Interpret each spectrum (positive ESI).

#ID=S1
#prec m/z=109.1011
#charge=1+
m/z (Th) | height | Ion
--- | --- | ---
53.0392 | 1 | 
55.0547 | 8 | C4H7+ (loss of C4H6)
65.0390 | 2 | 
67.0546 | 100 | C5H7+ (loss of C3H6)
67.9353 | 1 | 
69.0702 | 5 | C5H9+ (loss of C3H4)
79.0544 | 9 | C6H7+ (loss of C2H6)
81.0337 | 2 | 
81.0700 | 35 | C6H9+ (loss of C2H4)
87.0040 | 2 | 
91.0542 | 2 | 
107.0854 | 3 | 
109.1012 | 88 | C8H13+ precursor
Call: Composition C8H13+; not identified further. It comes off at 3.0 min.

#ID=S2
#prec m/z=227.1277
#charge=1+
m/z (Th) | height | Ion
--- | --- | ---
55.0183 | 2 | 
55.0547 | 13 | C4H7+
57.0339 | 2 | 
67.0545 | 15 | C5H7+
69.0338 | 3 | C4H5O+
69.0701 | 3 | C5H9+
71.0493 | 1 | 
79.0544 | 9 | C6H7+
81.0700 | 7 | C6H9+
83.0492 | 2 | 
83.0856 | 10 | C6H11+
91.0542 | 1 | 
93.0698 | 5 | C7H9+
97.1012 | 42 | C7H13+
105.0698 | 1 | 
107.0855 | 14 | C8H11+
109.1011 | 8 | C8H13+
111.0803 | 2 | 
117.0698 | 2 | 
125.0960 | 53 | C8H13O+
135.0803 | 6 | C9H11O+ (loss of C3H8O3)
143.1065 | 3 | C8H15O2+ (loss of C4H4O2)
151.1115 | 1 | 
153.0909 | 4 | C9H13O2+ (loss of C3H6O2)
171.1015 | 7 | C9H15O3+ (loss of C3H4O)
189.1120 | 30 | C9H17O4+ (loss of C3H2)
209.1528 | 1 | 
227.1277 | 100 | C12H19O4+ precursor
Call: Composition C12H19O4+; not identified further. It comes off at 3.0 min.

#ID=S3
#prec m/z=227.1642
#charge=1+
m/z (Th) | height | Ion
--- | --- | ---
55.0183 | 3 | 
55.0547 | 25 | C4H7+
57.0340 | 3 | 
67.0545 | 29 | C5H7+
69.0338 | 6 | C4H5O+
69.0701 | 6 | C5H9+
71.0494 | 3 | 
79.0544 | 17 | C6H7+
81.0700 | 14 | C6H9+
83.0492 | 3 | 
83.0856 | 19 | C6H11+
91.0541 | 2 | 
93.0699 | 9 | C7H9+
97.1012 | 79 | C7H13+
105.0698 | 3 | 
107.0855 | 29 | C8H11+
109.1011 | 16 | C8H13+
111.0802 | 3 | 
117.0697 | 4 | C9H9+
125.0960 | 100 | C8H13O+
135.0804 | 14 | 
143.1067 | 5 | C8H15O2+ (loss of C5H8O)
151.1115 | 4 | 
153.0908 | 8 | C9H13O2+ (loss of C4H10O)
171.1015 | 12 | C9H15O3+ (loss of C4H8)
189.1120 | 53 | 
199.0751 | 3 | 
209.1528 | 2 | 
Call: Composition C13H23O3+; not identified further. It comes off at 3.0 min.

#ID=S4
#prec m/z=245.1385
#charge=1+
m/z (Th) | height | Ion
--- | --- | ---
55.0183 | 2 | 
55.0547 | 21 | C4H7+
57.0340 | 17 | C3H5O+
59.0496 | 1 | C3H7O+
67.0545 | 12 | C5H7+
69.0338 | 6 | C4H5O+
69.0702 | 5 | C5H9+
79.0544 | 8 | C6H7+
81.0700 | 8 | C6H9+
83.0492 | 2 | 
83.0856 | 28 | C6H11+
85.0648 | 1 | 
91.0542 | 1 | 
93.0699 | 5 | C7H9+
97.1011 | 89 | C7H13+
101.0960 | 1 | C6H13O+
107.0854 | 21 | C8H11+
109.1011 | 3 | C8H13+
111.0803 | 2 | C7H11O+
117.0697 | 2 | 
125.0960 | 100 | C8H13O+
135.0803 | 8 | C9H11O+
143.1066 | 6 | 
153.0909 | 7 | C9H13O2+ (loss of C3H8O3)
171.1013 | 15 | C9H15O3+ (loss of C3H6O2)
189.1119 | 76 | C9H17O4+ (loss of C3H4O)
227.1276 | 2 | 
245.1382 | 56 | C12H21O5+ precursor
Call: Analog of Diethyl 2-methyl-3-oxosuccinate (CCOC(=O)C(=O)C(C)C(=O)OCC); mass difference +42.0470, +C3H6. Ion C12H21O5+, neutral C12H20O5. The link is tentative. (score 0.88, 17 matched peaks). It comes off at 3.0 min.

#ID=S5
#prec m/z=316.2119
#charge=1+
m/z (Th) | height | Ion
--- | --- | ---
55.0184 | 7 | C3H3O+
58.0656 | 1 | 
69.0703 | 1 | 
70.0656 | 1 | 
86.0965 | 100 | C5H12N+
93.0698 | 1 | 
95.0491 | 2 | 
95.0856 | 1 | 
105.0700 | 3 | 
113.0597 | 11 | C6H9O2+
121.0647 | 9 | C8H9O+
133.0648 | 2 | 
146.1175 | 27 | C7H16NO2+
161.0597 | 2 | 
184.1330 | 1 | 
197.0901 | 1 | 
252.1959 | 4 | C15H26NO2+ (loss of CH2O2 + H2O)
270.1623 | 1 | 
270.2067 | 14 | C15H28NO3+ (loss of CH2O2)
298.1539 | 2 | 
316.2119 | 35 | C16H30NO5+ precursor
Call: C16H30NO5+; most likely C16H29NO5 as [M+H]+. No structure assigned. It comes off at 3.1 min.
Chance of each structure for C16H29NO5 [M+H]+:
- CC(C)CC(NC(=O)CCCCCCCCC(=O)O)C(=O)O (in silico): 9%
- CCC(C)C(NC(=O)CCCCCCCCC(=O)O)C(=O)O (in silico): 5%
- CCCCCCCC(=O)N(C(=O)CO)C(C(=O)O)C(C)CC (in silico): 3%
- none of these: 83%

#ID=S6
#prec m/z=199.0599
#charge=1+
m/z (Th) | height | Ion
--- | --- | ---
53.0392 | 1 | C4H5+
67.0546 | 1 | C5H7+
95.0492 | 21 | C6H7O+
105.0448 | 1 | 
121.0283 | 1 | C7H5O2+ (loss of C2H6O3)
123.0440 | 16 | C7H7O2+ (loss of C2H4O3)
125.0233 | 3 | C6H5O3+ (loss of C3H6O2)
140.0467 | 100 | C7H8O3+•
155.0702 | 19 | C8H11O3+ (loss of CO2)
157.1010 | 2 | 
167.0339 | 2 | C8H7O4+ (loss of CH4O)
173.0807 | 1 | 
181.0494 | 6 | C9H9O4+ (loss of H2O)
199.0603 | 2 | C9H11O5+ precursor
Call: Level 2: Syringic acid | C9H10O5 | [M+H]+ | c1c(C(=O)O)cc(OC)c(O)c1OC A positional isomer or stereoisomer could give the same spectrum. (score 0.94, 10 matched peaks). It comes off at 3.0 min.

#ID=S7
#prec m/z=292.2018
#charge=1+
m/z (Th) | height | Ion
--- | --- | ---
57.0339 | 2 | 
72.0811 | 46 | C4H10N+
79.0543 | 1 | 
91.0543 | 1 | 
93.0694 | 1 | 
107.0861 | 1 | 
109.0646 | 1 | 
112.1122 | 3 | C7H14N+
119.0492 | 2 | C8H7O+
129.1387 | 2 | 
130.0505 | 1 | 
135.0806 | 1 | 
136.0618 | 30 | 
136.0840 | 3 | 
146.1654 | 1 | 
147.0440 | 37 | C9H7O2+
148.0836 | 1 | 
160.1197 | 1 | 
164.1149 | 1 | 
204.1020 | 100 | C12H14NO2+ (loss of C4H12N2)
221.1286 | 13 | C12H17N2O2+ (loss of C4H9N)
274.1473 | 1 | 
274.1865 | 5 | 
275.1754 | 29 | C16H23N2O2+ (loss of NH3)
292.2014 | 44 | C16H26N3O2+ precursor
Call: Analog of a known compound (NCCCCNCCCNC(=O)C=Cc1ccccc1); mass difference +15.9949, +O. Likely C16H25N3O2, observed as [M+H]+. Reads as an extra oxygen (hydroxylated or oxidized form). The formula is firmer than the structure. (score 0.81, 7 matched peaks). It comes off at 3.1 min.

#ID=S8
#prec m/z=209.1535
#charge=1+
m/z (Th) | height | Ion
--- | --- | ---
69.0338 | 16 | C4H5O+
71.0494 | 38 | C4H7O+
81.0700 | 11 | C6H9+
93.0699 | 17 | C7H9+
95.0855 | 16 | C7H11+
99.0441 | 24 | C5H7O2+
99.0804 | 13 | C6H11O+
105.0698 | 11 | C8H9+
107.0854 | 23 | C8H11+
109.0648 | 13 | C7H9O+
109.1012 | 15 | C8H13+
119.0856 | 10 | C9H11+ (loss of C4H10O2)
121.0648 | 11 | C8H9O+ (loss of C5H12O)
121.1010 | 22 | 
123.0804 | 100 | C8H11O+ (loss of C5H10O)
125.0597 | 10 | C7H9O2+ (loss of C6H12)
131.0854 | 10 | C10H11+ (loss of C3H10O2)
133.1010 | 28 | C10H13+ (loss of C3H8O2)
135.0803 | 10 | C9H11O+ (loss of C4H10O)
135.1167 | 9 | C10H15+ (loss of C3H6O2)
149.0597 | 11 | 
149.0961 | 13 | C10H13O+ (loss of C3H8O)
149.1324 | 22 | C11H17+ (loss of C2H4O2)
151.1117 | 93 | C10H15O+ (loss of C3H6O)
167.1429 | 17 | C11H19O+ (loss of C2H2O)
173.1323 | 18 | C13H17+ (loss of 2 H2O)
191.1429 | 29 | C13H19O+ (loss of H2O)
209.1533 | 76 | C13H21O2+ precursor
Call: C13H21O2+; most likely C13H20O2 as [M+H]+. No structure assigned. It comes off at 3.0 min.
Chance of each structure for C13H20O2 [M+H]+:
- CC(=O)C=CC12OC1(C)CCCC2(C)C: 27%
- 3,5,5-trimethyl-4-(3-oxobutyl)cyclohex-3-en-1-one, CC(=O)CCC1=C(C)CC(=O)CC1(C)C (in silico): 3%
- none of these: 70%

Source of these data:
Source given for the study: environmental samples
Instrument: Q Exactive
Preparation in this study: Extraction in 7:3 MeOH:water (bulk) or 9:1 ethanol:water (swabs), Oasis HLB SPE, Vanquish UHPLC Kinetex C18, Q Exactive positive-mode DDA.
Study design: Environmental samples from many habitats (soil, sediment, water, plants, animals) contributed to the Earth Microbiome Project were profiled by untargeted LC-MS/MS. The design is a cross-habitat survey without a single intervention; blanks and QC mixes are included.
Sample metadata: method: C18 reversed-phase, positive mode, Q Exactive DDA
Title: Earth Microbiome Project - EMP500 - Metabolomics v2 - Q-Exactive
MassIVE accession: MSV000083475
